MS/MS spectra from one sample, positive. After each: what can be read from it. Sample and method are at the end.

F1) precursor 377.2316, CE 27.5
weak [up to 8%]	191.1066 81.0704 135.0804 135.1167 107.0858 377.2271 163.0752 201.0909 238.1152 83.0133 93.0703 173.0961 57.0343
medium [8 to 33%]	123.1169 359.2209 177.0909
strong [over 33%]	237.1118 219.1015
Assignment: Ion formula C22H33O5+; adduct and structure open. Confidence 1.00.
Assigned peaks: m/z 359.2209 C22H31O4+ (loss of H2O); m/z 237.1118 C13H17O4+ (loss of C9H16O); m/z 219.1015 C13H15O3+ (loss of C9H18O2); m/z 201.0909 C13H13O2+ (loss of C9H20O3); m/z 191.1066 C12H15O2+ (loss of C10H18O3); m/z 177.0909 C11H13O2+; m/z 163.0752 C10H11O2+; m/z 135.1167 C10H15+; m/z 135.0804 C9H11O+; m/z 123.1169 C9H15+; m/z 107.0858 C8H11+; m/z 83.0133 C4H3O2+; m/z 81.0704 C6H9+

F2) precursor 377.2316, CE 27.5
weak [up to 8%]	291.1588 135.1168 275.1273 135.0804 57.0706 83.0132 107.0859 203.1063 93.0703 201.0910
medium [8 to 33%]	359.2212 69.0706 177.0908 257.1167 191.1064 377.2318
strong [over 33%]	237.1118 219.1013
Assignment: Ion formula C22H33O5+; adduct and structure open. Confidence 1.00.
Assigned peaks: m/z 377.2318 C22H33O5+ (precursor); m/z 359.2212 C22H31O4+ (loss of H2O); m/z 291.1588 C17H23O4+ (loss of C5H10O); m/z 275.1273 C16H19O4+ (loss of C6H14O); m/z 237.1118 C13H17O4+ (loss of C9H16O); m/z 219.1013 C13H15O3+ (loss of C9H18O2); m/z 203.1063 C13H15O2+ (loss of C9H18O3); m/z 201.0910 C13H13O2+ (loss of C9H20O3); m/z 191.1064 C12H15O2+ (loss of C10H18O3); m/z 177.0908 C11H13O2+; m/z 135.1168 C10H15+; m/z 135.0804 C9H11O+; m/z 107.0859 C8H11+; m/z 93.0703 C7H9+; m/z 83.0132 C4H3O2+; m/z 69.0706 C5H9+; m/z 57.0706 C4H9+

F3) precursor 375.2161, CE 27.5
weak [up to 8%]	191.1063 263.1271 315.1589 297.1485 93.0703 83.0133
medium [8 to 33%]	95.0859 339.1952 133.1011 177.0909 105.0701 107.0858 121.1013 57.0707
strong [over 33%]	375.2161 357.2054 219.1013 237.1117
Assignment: Ion formula C22H31O5+; adduct and structure open. Confidence 1.00.
Assigned peaks: m/z 375.2161 C22H31O5+ (precursor); m/z 357.2054 C22H29O4+ (loss of H2O); m/z 339.1952 C22H27O3+ (loss of 2 H2O); m/z 315.1589 C19H23O4+ (loss of C3H8O); m/z 297.1485 C19H21O3+ (loss of C3H10O2); m/z 263.1271 C15H19O4+ (loss of C7H12O); m/z 237.1117 C13H17O4+ (loss of C9H14O); m/z 219.1013 C13H15O3+ (loss of C9H16O2); m/z 191.1063 C12H15O2+ (loss of C10H16O3); m/z 177.0909 C11H13O2+ (loss of C11H18O3); m/z 133.1011 C10H13+; m/z 121.1013 C9H13+; m/z 107.0858 C8H11+; m/z 105.0701 C8H9+; m/z 95.0859 C7H11+; m/z 93.0703 C7H9+; m/z 83.0133 C4H3O2+; m/z 57.0707 C4H9+

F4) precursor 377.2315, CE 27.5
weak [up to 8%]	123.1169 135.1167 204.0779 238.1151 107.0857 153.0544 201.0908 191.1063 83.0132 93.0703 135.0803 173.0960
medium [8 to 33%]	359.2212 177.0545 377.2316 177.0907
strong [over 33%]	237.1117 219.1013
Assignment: Ion formula C22H33O5+; adduct and structure open. Confidence 1.00.
Assigned peaks: m/z 377.2316 C22H33O5+ (precursor); m/z 359.2212 C22H31O4+ (loss of H2O); m/z 237.1117 C13H17O4+ (loss of C9H16O); m/z 219.1013 C13H15O3+ (loss of C9H18O2); m/z 177.0907 C11H13O2+; m/z 177.0545 C10H9O3+; m/z 123.1169 C9H15+

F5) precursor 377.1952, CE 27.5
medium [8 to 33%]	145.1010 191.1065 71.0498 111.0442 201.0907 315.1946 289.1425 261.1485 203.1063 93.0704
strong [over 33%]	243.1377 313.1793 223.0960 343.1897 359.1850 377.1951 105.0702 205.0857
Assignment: Ion formula C21H29O6+; adduct and structure open. Confidence 1.00.
Assigned peaks: m/z 377.1951 C21H29O6+ (precursor); m/z 359.1850 C21H27O5+ (loss of H2O); m/z 315.1946 C20H27O3+ (loss of CH2O3); m/z 313.1793 C20H25O3+ (loss of CH2O2 + H2O); m/z 261.1485 C16H21O3+ (loss of C5H8O3); m/z 243.1377 C16H19O2+ (loss of C5H10O4); m/z 223.0960 C12H15O4+ (loss of C9H14O2); m/z 205.0857 C12H13O3+ (loss of C9H16O3); m/z 203.1063 C13H15O2+ (loss of C8H14O4); m/z 201.0907 C13H13O2+ (loss of C8H16O4); m/z 191.1065 C12H15O2+ (loss of C9H14O4); m/z 145.1010 C11H13+; m/z 111.0442 C6H7O2+; m/z 105.0702 C8H9+; m/z 93.0704 C7H9+; m/z 71.0498 C4H7O+

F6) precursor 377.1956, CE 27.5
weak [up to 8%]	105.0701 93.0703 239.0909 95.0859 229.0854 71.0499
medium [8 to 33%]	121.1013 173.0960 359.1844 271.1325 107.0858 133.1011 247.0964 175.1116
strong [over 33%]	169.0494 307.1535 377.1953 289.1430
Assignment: Ion C21H29O6+, likely [M+H]+ of C21H28O6; structure open. Confidence 0.96.
Assigned peaks: m/z 377.1953 C21H29O6+ (precursor); m/z 359.1844 C21H27O5+ (loss of H2O); m/z 307.1535 C17H23O5+ (loss of C4H6O); m/z 289.1430 C17H21O4+ (loss of C4H8O2); m/z 271.1325 C17H19O3+ (loss of C4H10O3); m/z 247.0964 C14H15O4+ (loss of C7H14O2); m/z 239.0909 C12H15O5+ (loss of C9H14O); m/z 229.0854 C14H13O3+ (loss of C7H16O3); m/z 175.1116 C12H15O+; m/z 173.0960 C12H13O+; m/z 169.0494 C8H9O4+; m/z 133.1011 C10H13+; m/z 121.1013 C9H13+; m/z 107.0858 C8H11+; m/z 105.0701 C8H9+; m/z 95.0859 C7H11+; m/z 93.0703 C7H9+; m/z 71.0499 C4H7O+

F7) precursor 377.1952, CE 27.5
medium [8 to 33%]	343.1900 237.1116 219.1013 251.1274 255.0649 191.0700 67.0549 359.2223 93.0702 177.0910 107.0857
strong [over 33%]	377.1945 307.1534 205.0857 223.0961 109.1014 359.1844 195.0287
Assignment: Ion C21H29O6+, likely [M+H]+ of C21H28O6; structure open. Confidence 0.84.
Assigned peaks: m/z 377.1945 C21H29O6+ (precursor); m/z 359.1844 C21H27O5+ (loss of H2O); m/z 307.1534 C17H23O5+ (loss of C4H6O); m/z 251.1274 C14H19O4+ (loss of C7H10O2); m/z 237.1116 C13H17O4+ (loss of C8H12O2); m/z 223.0961 C12H15O4+ (loss of C9H14O2); m/z 219.1013 C13H15O3+ (loss of C8H14O3); m/z 205.0857 C12H13O3+ (loss of C9H16O3); m/z 195.0287 C9H7O5+ (loss of C12H22O); m/z 191.0700 C11H11O3+ (loss of C10H18O3); m/z 177.0910 C11H13O2+; m/z 109.1014 C8H13+; m/z 107.0857 C8H11+; m/z 93.0702 C7H9+; m/z 67.0549 C5H7+

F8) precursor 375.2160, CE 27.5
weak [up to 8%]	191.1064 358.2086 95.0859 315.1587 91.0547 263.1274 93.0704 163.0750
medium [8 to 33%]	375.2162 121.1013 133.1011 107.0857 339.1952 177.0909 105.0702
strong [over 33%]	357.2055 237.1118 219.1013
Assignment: Ion formula C22H31O5+; adduct and structure open. Confidence 1.00.
Assigned peaks: m/z 375.2162 C22H31O5+ (precursor); m/z 357.2055 C22H29O4+ (loss of H2O); m/z 339.1952 C22H27O3+ (loss of 2 H2O); m/z 315.1587 C19H23O4+ (loss of C3H8O); m/z 263.1274 C15H19O4+ (loss of C7H12O); m/z 237.1118 C13H17O4+ (loss of C9H14O); m/z 219.1013 C13H15O3+ (loss of C9H16O2); m/z 191.1064 C12H15O2+ (loss of C10H16O3); m/z 177.0909 C11H13O2+ (loss of C11H18O3); m/z 133.1011 C10H13+; m/z 121.1013 C9H13+; m/z 107.0857 C8H11+; m/z 105.0702 C8H9+; m/z 95.0859 C7H11+; m/z 91.0547 C7H7+

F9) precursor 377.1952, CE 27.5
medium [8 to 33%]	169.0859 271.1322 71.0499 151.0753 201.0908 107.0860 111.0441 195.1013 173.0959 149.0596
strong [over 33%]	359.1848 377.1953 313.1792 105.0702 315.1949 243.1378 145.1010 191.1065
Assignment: Ion C21H29O6+, likely [M+H]+ of C21H28O6; structure open. Confidence 0.91.
Assigned peaks: m/z 377.1953 C21H29O6+ (precursor); m/z 359.1848 C21H27O5+ (loss of H2O); m/z 315.1949 C20H27O3+ (loss of CH2O3); m/z 313.1792 C20H25O3+ (loss of CH2O2 + H2O); m/z 271.1322 C17H19O3+ (loss of C4H10O3); m/z 243.1378 C16H19O2+ (loss of C5H10O4); m/z 201.0908 C13H13O2+ (loss of C8H16O4); m/z 195.1013 C11H15O3+ (loss of C10H14O3); m/z 191.1065 C12H15O2+ (loss of C9H14O4); m/z 173.0959 C12H13O+; m/z 169.0859 C9H13O3+; m/z 151.0753 C9H11O2+; m/z 149.0596 C9H9O2+; m/z 145.1010 C11H13+; m/z 111.0441 C6H7O2+; m/z 107.0860 C8H11+; m/z 105.0702 C8H9+; m/z 71.0499 C4H7O+

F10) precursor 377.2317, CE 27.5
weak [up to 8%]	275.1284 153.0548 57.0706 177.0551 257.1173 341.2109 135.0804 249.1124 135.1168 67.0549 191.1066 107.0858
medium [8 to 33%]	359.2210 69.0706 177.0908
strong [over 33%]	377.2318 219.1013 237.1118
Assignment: Ion formula C22H33O5+; adduct and structure open. Confidence 1.00.
Assigned peaks: m/z 377.2318 C22H33O5+ (precursor); m/z 359.2210 C22H31O4+ (loss of H2O); m/z 341.2109 C22H29O3+ (loss of 2 H2O); m/z 275.1284 C16H19O4+ (loss of C6H14O); m/z 249.1124 C14H17O4+ (loss of C8H16O); m/z 237.1118 C13H17O4+ (loss of C9H16O); m/z 219.1013 C13H15O3+ (loss of C9H18O2); m/z 191.1066 C12H15O2+ (loss of C10H18O3); m/z 177.0908 C11H13O2+; m/z 177.0551 C10H9O3+; m/z 153.0548 C8H9O3+; m/z 135.1168 C10H15+; m/z 135.0804 C9H11O+; m/z 107.0858 C8H11+; m/z 69.0706 C5H9+; m/z 67.0549 C5H7+; m/z 57.0706 C4H9+

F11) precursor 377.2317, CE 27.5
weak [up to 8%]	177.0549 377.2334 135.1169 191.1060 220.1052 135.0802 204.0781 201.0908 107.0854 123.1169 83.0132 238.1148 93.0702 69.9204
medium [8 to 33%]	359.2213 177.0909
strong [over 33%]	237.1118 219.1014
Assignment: Ion formula C22H33O5+; adduct and structure open. Confidence 1.00.
Assigned peaks: m/z 377.2334 C22H33O5+ (precursor); m/z 359.2213 C22H31O4+ (loss of H2O); m/z 237.1118 C13H17O4+ (loss of C9H16O); m/z 219.1014 C13H15O3+ (loss of C9H18O2); m/z 191.1060 C12H15O2+ (loss of C10H18O3); m/z 177.0909 C11H13O2+; m/z 177.0549 C10H9O3+; m/z 135.1169 C10H15+

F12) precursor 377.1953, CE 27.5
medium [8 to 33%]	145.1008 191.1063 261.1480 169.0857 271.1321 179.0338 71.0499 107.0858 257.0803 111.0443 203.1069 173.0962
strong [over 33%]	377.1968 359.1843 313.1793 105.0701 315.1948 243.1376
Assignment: Ion C21H29O6+, likely [M+H]+ of C21H28O6; structure open. Confidence 0.91.
Assigned peaks: m/z 377.1968 C21H29O6+ (precursor); m/z 359.1843 C21H27O5+ (loss of H2O); m/z 315.1948 C20H27O3+ (loss of CH2O3); m/z 313.1793 C20H25O3+ (loss of CH2O2 + H2O); m/z 271.1321 C17H19O3+ (loss of C4H10O3); m/z 261.1480 C16H21O3+ (loss of C5H8O3); m/z 243.1376 C16H19O2+ (loss of C5H10O4); m/z 203.1069 C13H15O2+ (loss of C8H14O4); m/z 191.1063 C12H15O2+ (loss of C9H14O4); m/z 179.0338 C9H7O4+ (loss of C12H22O2); m/z 173.0962 C12H13O+; m/z 169.0857 C9H13O3+; m/z 145.1008 C11H13+; m/z 111.0443 C6H7O2+; m/z 107.0858 C8H11+; m/z 105.0701 C8H9+; m/z 71.0499 C4H7O+

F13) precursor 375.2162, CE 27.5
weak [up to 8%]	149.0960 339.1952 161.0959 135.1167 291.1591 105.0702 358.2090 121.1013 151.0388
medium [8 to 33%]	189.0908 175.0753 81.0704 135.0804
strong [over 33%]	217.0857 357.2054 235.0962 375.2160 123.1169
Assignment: Ion formula C22H31O5+; adduct and structure open. Confidence 1.00.
Assigned peaks: m/z 375.2160 C22H31O5+ (precursor); m/z 357.2054 C22H29O4+ (loss of H2O); m/z 339.1952 C22H27O3+ (loss of 2 H2O); m/z 291.1591 C17H23O4+ (loss of C5H8O); m/z 235.0962 C13H15O4+ (loss of C9H16O); m/z 217.0857 C13H13O3+ (loss of C9H18O2); m/z 189.0908 C12H13O2+ (loss of C10H18O3); m/z 175.0753 C11H11O2+; m/z 161.0959 C11H13O+; m/z 151.0388 C8H7O3+; m/z 149.0960 C10H13O+; m/z 135.1167 C10H15+; m/z 135.0804 C9H11O+; m/z 123.1169 C9H15+; m/z 121.1013 C9H13+; m/z 105.0702 C8H9+; m/z 81.0704 C6H9+

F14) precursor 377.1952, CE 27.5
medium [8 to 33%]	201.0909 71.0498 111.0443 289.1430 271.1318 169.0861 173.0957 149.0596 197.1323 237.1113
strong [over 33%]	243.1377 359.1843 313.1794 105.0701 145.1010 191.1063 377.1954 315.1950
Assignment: Ion C21H29O6+, likely [M+H]+ of C21H28O6; structure open. Confidence 0.91.
Assigned peaks: m/z 377.1954 C21H29O6+ (precursor); m/z 359.1843 C21H27O5+ (loss of H2O); m/z 315.1950 C20H27O3+ (loss of CH2O3); m/z 313.1794 C20H25O3+ (loss of CH2O2 + H2O); m/z 289.1430 C17H21O4+ (loss of C4H8O2); m/z 243.1377 C16H19O2+ (loss of C5H10O4); m/z 201.0909 C13H13O2+ (loss of C8H16O4); m/z 197.1323 C15H17+ (loss of C6H12O6); m/z 191.1063 C12H15O2+ (loss of C9H14O4); m/z 173.0957 C12H13O+; m/z 169.0861 C9H13O3+; m/z 149.0596 C9H9O2+; m/z 145.1010 C11H13+; m/z 111.0443 C6H7O2+; m/z 105.0701 C8H9+; m/z 71.0498 C4H7O+

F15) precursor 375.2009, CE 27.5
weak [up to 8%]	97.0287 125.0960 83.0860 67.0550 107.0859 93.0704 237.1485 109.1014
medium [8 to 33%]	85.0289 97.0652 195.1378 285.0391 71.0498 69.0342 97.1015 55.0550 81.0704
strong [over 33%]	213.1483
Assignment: Ion C18H31O8+, likely [M+H]+ of C18H30O8; structure open. Confidence 0.84.
Assigned peaks: m/z 237.1485 C14H21O3+ (loss of C4H10O5); m/z 213.1483 C12H21O3+ (loss of C6H10O5); m/z 195.1378 C12H19O2+ (loss of C6H12O6); m/z 125.0960 C8H13O+; m/z 109.1014 C8H13+; m/z 107.0859 C8H11+; m/z 97.1015 C7H13+; m/z 97.0652 C6H9O+; m/z 97.0287 C5H5O2+; m/z 93.0704 C7H9+; m/z 85.0289 C4H5O2+; m/z 83.0860 C6H11+; m/z 81.0704 C6H9+; m/z 71.0498 C4H7O+; m/z 69.0342 C4H5O+; m/z 67.0550 C5H7+; m/z 55.0550 C4H7+

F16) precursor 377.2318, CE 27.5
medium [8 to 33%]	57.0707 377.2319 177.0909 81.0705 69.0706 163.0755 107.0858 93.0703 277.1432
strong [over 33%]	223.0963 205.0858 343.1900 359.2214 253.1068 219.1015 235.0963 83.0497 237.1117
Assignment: Ion formula C22H33O5+; adduct and structure open. Confidence 0.99.
Assigned peaks: m/z 377.2319 C22H33O5+ (precursor); m/z 359.2214 C22H31O4+ (loss of H2O); m/z 343.1900 C21H27O4+ (loss of CH6O); m/z 277.1432 C16H21O4+ (loss of C6H12O); m/z 253.1068 C13H17O5+ (loss of C9H16); m/z 237.1117 C13H17O4+ (loss of C9H16O); m/z 235.0963 C13H15O4+ (loss of C9H18O); m/z 223.0963 C12H15O4+ (loss of C10H18O); m/z 219.1015 C13H15O3+ (loss of C9H18O2); m/z 205.0858 C12H13O3+ (loss of C10H20O2); m/z 177.0909 C11H13O2+; m/z 163.0755 C10H11O2+; m/z 107.0858 C8H11+; m/z 93.0703 C7H9+; m/z 83.0497 C5H7O+; m/z 81.0705 C6H9+; m/z 69.0706 C5H9+; m/z 57.0707 C4H9+

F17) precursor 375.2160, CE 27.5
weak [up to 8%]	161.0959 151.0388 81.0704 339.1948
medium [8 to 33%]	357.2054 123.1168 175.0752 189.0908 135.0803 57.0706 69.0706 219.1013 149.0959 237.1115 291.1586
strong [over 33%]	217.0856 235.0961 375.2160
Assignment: Ion formula C22H31O5+; adduct and structure open. Confidence 1.00.
Assigned peaks: m/z 375.2160 C22H31O5+ (precursor); m/z 357.2054 C22H29O4+ (loss of H2O); m/z 339.1948 C22H27O3+ (loss of 2 H2O); m/z 291.1586 C17H23O4+ (loss of C5H8O); m/z 237.1115 C13H17O4+ (loss of C9H14O); m/z 235.0961 C13H15O4+ (loss of C9H16O); m/z 219.1013 C13H15O3+ (loss of C9H16O2); m/z 217.0856 C13H13O3+ (loss of C9H18O2); m/z 189.0908 C12H13O2+ (loss of C10H18O3); m/z 175.0752 C11H11O2+; m/z 161.0959 C11H13O+; m/z 151.0388 C8H7O3+; m/z 149.0959 C10H13O+; m/z 135.0803 C9H11O+; m/z 123.1168 C9H15+; m/z 81.0704 C6H9+; m/z 69.0706 C5H9+; m/z 57.0706 C4H9+

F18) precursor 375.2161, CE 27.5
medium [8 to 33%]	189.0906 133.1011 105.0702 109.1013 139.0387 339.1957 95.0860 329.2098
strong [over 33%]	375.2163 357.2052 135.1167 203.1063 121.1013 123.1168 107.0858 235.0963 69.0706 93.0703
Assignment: Ion formula C22H31O5+; adduct and structure open. Confidence 1.00.
Assigned peaks: m/z 375.2163 C22H31O5+ (precursor); m/z 357.2052 C22H29O4+ (loss of H2O); m/z 339.1957 C22H27O3+ (loss of 2 H2O); m/z 235.0963 C13H15O4+ (loss of C9H16O); m/z 203.1063 C13H15O2+ (loss of C9H16O3); m/z 189.0906 C12H13O2+ (loss of C10H18O3); m/z 139.0387 C7H7O3+; m/z 135.1167 C10H15+; m/z 133.1011 C10H13+; m/z 123.1168 C9H15+; m/z 121.1013 C9H13+; m/z 109.1013 C8H13+; m/z 107.0858 C8H11+; m/z 105.0702 C8H9+; m/z 95.0860 C7H11+; m/z 93.0703 C7H9+; m/z 69.0706 C5H9+

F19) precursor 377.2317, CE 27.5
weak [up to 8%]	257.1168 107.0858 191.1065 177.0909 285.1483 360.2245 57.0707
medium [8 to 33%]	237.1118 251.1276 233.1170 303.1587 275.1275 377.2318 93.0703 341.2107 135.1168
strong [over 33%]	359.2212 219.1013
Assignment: Ion formula C22H33O5+; adduct and structure open. Confidence 1.00.
Assigned peaks: m/z 377.2318 C22H33O5+ (precursor); m/z 359.2212 C22H31O4+ (loss of H2O); m/z 341.2107 C22H29O3+ (loss of 2 H2O); m/z 303.1587 C18H23O4+ (loss of C4H10O); m/z 275.1275 C16H19O4+ (loss of C6H14O); m/z 251.1276 C14H19O4+ (loss of C8H14O); m/z 237.1118 C13H17O4+ (loss of C9H16O); m/z 233.1170 C14H17O3+ (loss of C8H16O2); m/z 219.1013 C13H15O3+ (loss of C9H18O2); m/z 191.1065 C12H15O2+ (loss of C10H18O3); m/z 177.0909 C11H13O2+; m/z 135.1168 C10H15+; m/z 107.0858 C8H11+; m/z 93.0703 C7H9+; m/z 57.0707 C4H9+

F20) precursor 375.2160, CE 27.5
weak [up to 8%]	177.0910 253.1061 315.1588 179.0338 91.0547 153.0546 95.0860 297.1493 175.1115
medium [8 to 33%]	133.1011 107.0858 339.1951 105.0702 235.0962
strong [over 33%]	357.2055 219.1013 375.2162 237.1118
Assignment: Ion formula C22H31O5+; adduct and structure open. Confidence 1.00.
Assigned peaks: m/z 375.2162 C22H31O5+ (precursor); m/z 357.2055 C22H29O4+ (loss of H2O); m/z 339.1951 C22H27O3+ (loss of 2 H2O); m/z 315.1588 C19H23O4+ (loss of C3H8O); m/z 297.1493 C19H21O3+ (loss of C3H10O2); m/z 237.1118 C13H17O4+ (loss of C9H14O); m/z 235.0962 C13H15O4+ (loss of C9H16O); m/z 219.1013 C13H15O3+ (loss of C9H16O2); m/z 179.0338 C9H7O4+ (loss of C13H24O); m/z 177.0910 C11H13O2+ (loss of C11H18O3); m/z 175.1115 C12H15O+; m/z 153.0546 C8H9O3+; m/z 133.1011 C10H13+; m/z 107.0858 C8H11+; m/z 105.0702 C8H9+; m/z 95.0860 C7H11+; m/z 91.0547 C7H7+

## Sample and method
Organism listed for the study: Hypericum longistylum
Acquired on: Q Exactive
Title: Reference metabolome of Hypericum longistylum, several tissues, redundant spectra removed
